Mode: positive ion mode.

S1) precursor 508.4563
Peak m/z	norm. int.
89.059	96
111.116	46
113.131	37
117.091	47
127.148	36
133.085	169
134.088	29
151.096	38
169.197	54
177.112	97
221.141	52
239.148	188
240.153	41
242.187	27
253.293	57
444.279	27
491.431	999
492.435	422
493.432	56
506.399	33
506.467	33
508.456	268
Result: Likely formula C28H58O6 ([M+NH4]+, ion C28H62NO6+). Class: Organooxygen compounds. Estimated probability 0.96. It comes off at 8.9 min.
Peak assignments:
  111.116 C8H15+
  117.091 C6H13O2+
  239.148 C10H23O6+
  491.431 C28H59O6+
  508.456 C28H62NO6+ precursor
Ranked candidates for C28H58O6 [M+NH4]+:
  2-[2-[2-[2-(2-octadecoxyethoxy)ethoxy]ethoxy]ethoxy]ethanol, CCCCCCCCCCCCCCCCCCOCCOCCOCCOCCOCCO (0.44)
  not listed (0.56)

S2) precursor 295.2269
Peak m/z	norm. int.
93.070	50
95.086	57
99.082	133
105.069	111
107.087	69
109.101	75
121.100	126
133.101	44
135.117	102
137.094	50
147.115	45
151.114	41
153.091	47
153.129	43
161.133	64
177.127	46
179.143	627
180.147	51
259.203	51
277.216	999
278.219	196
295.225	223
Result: C18H30O3, seen as [M+H]+: FA 18:3;O. (fatty acid). It comes off at 6.3 min.
Peak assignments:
  93.070 C7H9+
  95.086 C7H11+
  105.069 C8H9+
  109.101 C8H13+
  133.101 C10H13+
  135.117 C10H15+
  161.133 C12H17+
  177.127 C12H17O+
  179.143 C12H19O+
  277.216 C18H29O2+
  295.225 C18H31O3+ precursor

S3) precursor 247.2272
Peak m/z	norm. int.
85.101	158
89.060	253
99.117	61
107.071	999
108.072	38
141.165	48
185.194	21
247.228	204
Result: Likely formula C14H30O3 ([M+H]+, ion C14H31O3+). Class: Organooxygen compounds. Estimated probability 0.98. It comes off at 6.2 min.
Peak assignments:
  85.101 C6H13+
  99.117 C7H15+
  107.071 C4H11O3+
  141.165 C10H21+
  247.228 C14H31O3+ precursor
Ranked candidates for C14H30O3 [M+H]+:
  2-(2-decoxyethoxy)ethanol, CCCCCCCCCCOCCOCCO (0.42)
  not listed (0.58)

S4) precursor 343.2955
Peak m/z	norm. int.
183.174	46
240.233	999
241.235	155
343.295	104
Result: The ion is C19H39N2O3+. Class: Carboxylic acids and derivatives. Estimated probability 1.00. It comes off at 4.9 min.
Peak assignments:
  183.174 C12H23O+
  240.233 C15H30NO+
  343.295 C19H39N2O3+ precursor

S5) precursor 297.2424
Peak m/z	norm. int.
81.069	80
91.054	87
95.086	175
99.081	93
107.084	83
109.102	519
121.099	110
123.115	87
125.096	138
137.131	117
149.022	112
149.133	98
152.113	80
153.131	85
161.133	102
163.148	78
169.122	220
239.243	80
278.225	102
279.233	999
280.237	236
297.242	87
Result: The ion is C18H33O3+. Estimated probability 1.00. It comes off at 6.6 min.
Peak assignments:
  91.054 C7H7+
  95.086 C7H11+
  99.081 C6H11O+
  109.102 C8H13+
  125.096 C8H13O+
  149.133 C11H17+
  161.133 C12H17+
  163.148 C12H19+
  169.122 C10H17O2+
  278.225 C18H30O2+•
  279.233 C18H31O2+
  297.242 C18H33O3+ precursor

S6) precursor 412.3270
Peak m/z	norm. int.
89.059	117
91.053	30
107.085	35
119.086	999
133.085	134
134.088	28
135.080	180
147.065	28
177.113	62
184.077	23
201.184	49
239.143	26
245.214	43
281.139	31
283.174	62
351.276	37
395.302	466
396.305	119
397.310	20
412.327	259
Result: Likely formula C20H42O7 ([M+NH4]+, ion C20H46NO7+). Class: Organooxygen compounds. Estimated probability 0.97. It comes off at 5.5 min.
Peak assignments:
  89.059 C4H9O2+
  119.086 C9H11+
  135.080 C9H11O+
  177.113 C8H17O4+
  201.184 C12H25O2+
  283.174 C12H27O7+
  395.302 C20H43O7+
  412.327 C20H46NO7+ precursor
Ranked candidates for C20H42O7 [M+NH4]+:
  CCCCCCCCOCCOCCOCCOCCOCCOCCO (0.47)
  not listed (0.53)

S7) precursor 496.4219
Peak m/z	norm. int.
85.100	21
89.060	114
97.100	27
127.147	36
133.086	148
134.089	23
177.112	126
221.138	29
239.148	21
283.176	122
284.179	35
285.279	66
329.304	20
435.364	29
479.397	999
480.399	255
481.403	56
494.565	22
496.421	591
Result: Likely formula C26H54O7 ([M+NH4]+, ion C26H58NO7+). Class: Organooxygen compounds. Estimated probability 0.97. It comes off at 7.6 min.
Peak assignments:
  283.176 C12H27O7+
  479.397 C26H55O7+
  496.421 C26H58NO7+ precursor
Ranked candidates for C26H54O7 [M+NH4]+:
  3,6,9,12,15,18-Hexaoxadotriacontan-1-ol, CCCCCCCCCCCCCCOCCOCCOCCOCCOCCOCCO (0.54)
  not listed (0.46)

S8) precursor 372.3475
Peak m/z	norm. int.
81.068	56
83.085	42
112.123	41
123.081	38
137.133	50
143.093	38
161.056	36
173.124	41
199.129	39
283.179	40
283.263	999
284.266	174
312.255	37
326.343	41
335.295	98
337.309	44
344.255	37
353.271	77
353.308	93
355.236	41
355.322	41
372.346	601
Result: The ion is C22H46NO3+. Estimated probability 0.93. It comes off at 6.4 min.
Peak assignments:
  83.085 C6H11+
  137.133 C10H17+
  283.263 C18H35O2+
  326.343 C21H44NO+
  337.309 C22H41O2+
  355.322 C22H43O3+
  372.346 C22H46NO3+ precursor

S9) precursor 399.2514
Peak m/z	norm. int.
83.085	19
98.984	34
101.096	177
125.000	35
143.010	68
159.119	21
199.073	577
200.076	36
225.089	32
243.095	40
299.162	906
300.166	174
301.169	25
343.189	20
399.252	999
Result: Putatively Tri(butoxyethyl)phosphate (C18H39O7P, [M+H]+): CCCCOCCOP(=O)(OCCOCCCC)OCCOCCCC. (Organic phosphoric acids and derivatives). It comes off at 6.4 min.
Peak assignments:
  83.085 C6H11+
  98.984 H4O4P+
  101.096 C6H13O+ (piece *CCOCCCC)
  125.000 C2H6O4P+
  143.010 C2H8O5P+
  199.073 C6H16O5P+
  225.089 C8H18O5P+
  299.162 C12H28O6P+ (piece *OP(=O)(OCCOCCCC)OCCOCCCC)
  399.252 C18H40O7P+ precursor

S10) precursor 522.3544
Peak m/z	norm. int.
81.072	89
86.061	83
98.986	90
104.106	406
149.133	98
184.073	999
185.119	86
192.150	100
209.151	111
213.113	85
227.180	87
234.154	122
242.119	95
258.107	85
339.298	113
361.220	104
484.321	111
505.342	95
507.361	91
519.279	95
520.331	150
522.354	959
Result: [M+H]+ of LPC 18:1, C26H52NO7P (rule-based lipid annotation). The chain is known only by its carbons and double bonds. It comes off at 6.3 min.
Peak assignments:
  104.106 C5H14NO+
  149.133 C11H17+
  184.073 C5H15NO4P+
  192.150 C13H20O+•
  213.113 C11H17O4+
  227.180 C17H23+
  242.119 C15H16NO2+
  522.354 C26H53NO7P+ precursor

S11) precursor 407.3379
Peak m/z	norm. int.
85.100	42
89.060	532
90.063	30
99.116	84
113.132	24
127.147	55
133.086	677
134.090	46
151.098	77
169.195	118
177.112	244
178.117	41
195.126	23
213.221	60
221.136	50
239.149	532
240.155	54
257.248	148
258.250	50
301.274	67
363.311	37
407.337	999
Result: Level 3: C22H46O6 | [M+H]+ | Laureth-5 or isomer | CCCCCCCCCCCCOCCOCCOCCOCCOCCO Branching and double-bond position are not determined by this spectrum. Belongs to Organic oxygen compounds > Organooxygen compounds. It comes off at 7.0 min.
Peak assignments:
  85.100 C6H13+
  99.116 C7H15+
  113.132 C8H17+
  169.195 C12H25+
  239.149 C10H23O6+
  407.337 C22H47O6+ precursor

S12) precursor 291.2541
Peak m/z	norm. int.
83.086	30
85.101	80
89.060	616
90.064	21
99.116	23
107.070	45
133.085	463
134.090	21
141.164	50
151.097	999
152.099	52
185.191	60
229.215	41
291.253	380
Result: Likely formula C16H34O4 ([M+H]+, ion C16H35O4+). Class: Organooxygen compounds. Estimated probability 0.95. It comes off at 6.2 min.
Peak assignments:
  85.101 C6H13+
  107.070 C4H11O3+
  141.164 C10H21+
  151.097 C6H15O4+
  185.191 C12H25O+
  229.215 C14H29O2+
  291.253 C16H35O4+ precursor
Ranked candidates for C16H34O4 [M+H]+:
  2-[2-(2-decoxyethoxy)ethoxy]ethanol, CCCCCCCCCCOCCOCCOCCO (0.30)
  2-[2-[2-(8-methylnonoxy)ethoxy]ethoxy]ethanol, CC(C)CCCCCCCOCCOCCOCCO (0.16)
  2-[2-[2-(7-methylnonoxy)ethoxy]ethoxy]ethanol, CCC(C)CCCCCCOCCOCCOCCO (0.06)
  2-[2-[2-(3-methylnonoxy)ethoxy]ethoxy]ethanol, CCCCCCC(C)CCOCCOCCOCCO (0.06)
  not listed (0.42)

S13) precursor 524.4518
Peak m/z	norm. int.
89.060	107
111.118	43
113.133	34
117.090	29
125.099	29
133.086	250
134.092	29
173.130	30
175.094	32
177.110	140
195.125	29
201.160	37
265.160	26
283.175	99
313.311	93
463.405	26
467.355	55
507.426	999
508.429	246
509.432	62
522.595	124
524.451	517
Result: Likely formula C28H58O7 ([M+NH4]+, ion C28H62NO7+). Class: Organooxygen compounds. Estimated probability 0.95. It comes off at 8.2 min.
Peak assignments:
  283.175 C12H27O7+
  507.426 C28H59O7+
  524.451 C28H62NO7+ precursor
Ranked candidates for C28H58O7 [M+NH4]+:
  CCCCCCCCCCCCCCCCOCCOCCOCCOCCOCCOCCO (0.52)
  not listed (0.48)

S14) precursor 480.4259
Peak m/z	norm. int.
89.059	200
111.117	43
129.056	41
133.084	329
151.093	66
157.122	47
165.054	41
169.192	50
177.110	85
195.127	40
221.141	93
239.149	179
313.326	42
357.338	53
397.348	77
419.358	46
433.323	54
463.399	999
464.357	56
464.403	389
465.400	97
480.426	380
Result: Likely formula C26H54O6 ([M+NH4]+, ion C26H58NO6+). Class: Organooxygen compounds. Estimated probability 0.92. It comes off at 8.3 min.
Peak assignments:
  111.117 C8H15+
  157.122 C9H17O2+
  239.149 C10H23O6+
  463.399 C26H55O6+
  480.426 C26H58NO6+ precursor
Ranked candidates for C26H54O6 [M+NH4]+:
  2-[2-[2-[2-(2-hexadecoxyethoxy)ethoxy]ethoxy]ethoxy]ethanol, CCCCCCCCCCCCCCCCOCCOCCOCCOCCOCCO (0.46)
  not listed (0.54)

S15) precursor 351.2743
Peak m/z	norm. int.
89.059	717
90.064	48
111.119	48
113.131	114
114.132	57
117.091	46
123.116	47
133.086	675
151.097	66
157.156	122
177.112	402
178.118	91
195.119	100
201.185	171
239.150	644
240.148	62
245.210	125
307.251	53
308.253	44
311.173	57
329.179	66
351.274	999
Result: Likely formula C18H38O6 ([M+H]+, ion C18H39O6+). Class: Organooxygen compounds. Estimated probability 0.97. It comes off at 5.4 min.
Peak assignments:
  89.059 C4H9O2+
  113.131 C8H17+
  117.091 C6H13O2+
  123.116 C9H15+
  133.086 C6H13O3+
  151.097 C6H15O4+
  177.112 C8H17O4+
  201.185 C12H25O2+
  239.150 C10H23O6+
  245.210 C14H29O3+
  351.274 C18H39O6+ precursor
Ranked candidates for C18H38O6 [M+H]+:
  3,6,9,12,15-Pentaoxatricosan-1-ol, CCCCCCCCOCCOCCOCCOCCOCCO (0.27)
  not listed (0.73)

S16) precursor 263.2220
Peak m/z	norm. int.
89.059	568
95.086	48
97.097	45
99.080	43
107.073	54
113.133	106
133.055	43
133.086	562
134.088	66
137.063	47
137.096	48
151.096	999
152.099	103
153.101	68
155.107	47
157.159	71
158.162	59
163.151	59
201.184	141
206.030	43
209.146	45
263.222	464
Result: Likely formula C14H30O4 ([M+H]+, ion C14H31O4+). Class: Organooxygen compounds. Estimated probability 0.95. It comes off at 5.3 min.
Peak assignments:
  95.086 C7H11+
  99.080 C6H11O+
  113.133 C8H17+
  137.096 C9H13O+
  151.096 C6H15O4+
  157.159 C10H21O+
  201.184 C12H25O2+
  263.222 C14H31O4+ precursor
Ranked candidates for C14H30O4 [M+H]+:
  2-[2-(2-octoxyethoxy)ethoxy]ethanol, CCCCCCCCOCCOCCOCCO (0.50)
  2-[2-[2-(2-ethylhexoxy)ethoxy]ethoxy]ethanol, CCCCC(CC)COCCOCCOCCO (0.04)
  not listed (0.46)

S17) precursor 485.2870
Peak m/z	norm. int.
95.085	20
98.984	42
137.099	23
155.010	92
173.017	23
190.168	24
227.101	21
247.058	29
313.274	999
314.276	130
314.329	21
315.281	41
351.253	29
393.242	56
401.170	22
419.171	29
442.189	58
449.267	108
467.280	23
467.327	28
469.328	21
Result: Level 3: C22H45O9P | [M+H]+ | LPG 16:0 or isomer. Belongs to lysophosphatidylglycerol. It comes off at 6.1 min.
Peak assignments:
  155.010 C3H8O5P+
  247.058 C6H16O8P+
  313.274 C19H37O3+
  393.242 C19H38O6P+
  449.267 C22H42O7P+

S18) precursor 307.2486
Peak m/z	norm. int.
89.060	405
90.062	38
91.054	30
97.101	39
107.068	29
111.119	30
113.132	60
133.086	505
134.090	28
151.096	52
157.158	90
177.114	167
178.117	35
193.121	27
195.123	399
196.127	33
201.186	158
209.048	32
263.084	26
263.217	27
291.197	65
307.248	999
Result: The ion is C16H35O5+. Class: Organooxygen compounds. Estimated probability 1.00. It comes off at 5.4 min.
Peak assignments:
  89.060 C4H9O2+
  91.054 C7H7+
  97.101 C7H13+
  113.132 C8H17+
  133.086 C6H13O3+
  151.096 C6H15O4+
  157.158 C10H21O+
  195.123 C8H19O5+
  201.186 C12H25O2+
  307.248 C16H35O5+ precursor

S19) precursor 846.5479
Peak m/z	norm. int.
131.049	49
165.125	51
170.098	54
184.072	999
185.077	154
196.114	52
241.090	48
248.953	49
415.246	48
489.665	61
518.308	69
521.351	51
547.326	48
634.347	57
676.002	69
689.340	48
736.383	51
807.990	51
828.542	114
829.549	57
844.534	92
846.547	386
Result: The ion is C44H81NO12P+. Estimated probability 0.91. It comes off at 6.0 min.
Peak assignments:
  131.049 C9H7O+
  184.072 C5H15NO4P+
  518.308 C22H49NO10P+
  521.351 C30H49O7+
  547.326 C24H52O11P+
  828.542 C44H79NO11P+
  846.547 C44H81NO12P+ precursor

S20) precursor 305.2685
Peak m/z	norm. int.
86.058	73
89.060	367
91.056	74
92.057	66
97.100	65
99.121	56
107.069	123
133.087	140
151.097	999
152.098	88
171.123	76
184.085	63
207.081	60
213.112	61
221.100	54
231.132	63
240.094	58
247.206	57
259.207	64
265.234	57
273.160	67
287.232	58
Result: Likely formula C17H36O4 ([M+H]+, ion C17H37O4+). Class: Organooxygen compounds. Estimated probability 0.94. It comes off at 6.5 min.
Peak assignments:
  97.100 C7H13+
  151.097 C6H15O4+
Ranked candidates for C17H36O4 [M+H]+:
  2-[2-(2-undecoxyethoxy)ethoxy]ethanol, CCCCCCCCCCCOCCOCCOCCO (0.30)
  2-[2-[2-(3-methyldecoxy)ethoxy]ethoxy]ethanol, CCCCCCCC(C)CCOCCOCCOCCO (0.06)
  2-[2-(2-undecan-5-yloxyethoxy)ethoxy]ethanol, CCCCCCC(CCCC)OCCOCCOCCO (0.04)
  not listed (0.60)

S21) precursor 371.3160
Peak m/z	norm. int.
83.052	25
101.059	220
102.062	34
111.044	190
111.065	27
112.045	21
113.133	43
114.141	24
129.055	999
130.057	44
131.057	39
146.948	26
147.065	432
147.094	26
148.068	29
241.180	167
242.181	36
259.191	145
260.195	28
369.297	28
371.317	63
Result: Formula C22H42O4, ion [M+H]+. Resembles Di(2-ethylhexyl) adipate (CCCCC(CC)COC(=O)CCCCC(=O)OCC(CC)CCCC) but not peak for peak; possibly an isomer. Compound class: Lipids and lipid-like molecules > Fatty Acyls. It comes off at 8.7 min.
Peak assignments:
  101.059 C5H9O2+
  111.044 C6H7O2+
  129.055 C6H9O3+
  147.065 C6H11O4+
  241.180 C14H25O3+
  259.191 C14H27O4+
  371.317 C22H43O4+ precursor

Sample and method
Listed for the study as a whole: Homo sapiens, environmental samples
Mass spectrometer: maXis
Preparation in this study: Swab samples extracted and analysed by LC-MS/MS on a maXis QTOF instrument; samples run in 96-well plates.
Material: house floor surface
Study: Amazon skin and environmental samples
Repository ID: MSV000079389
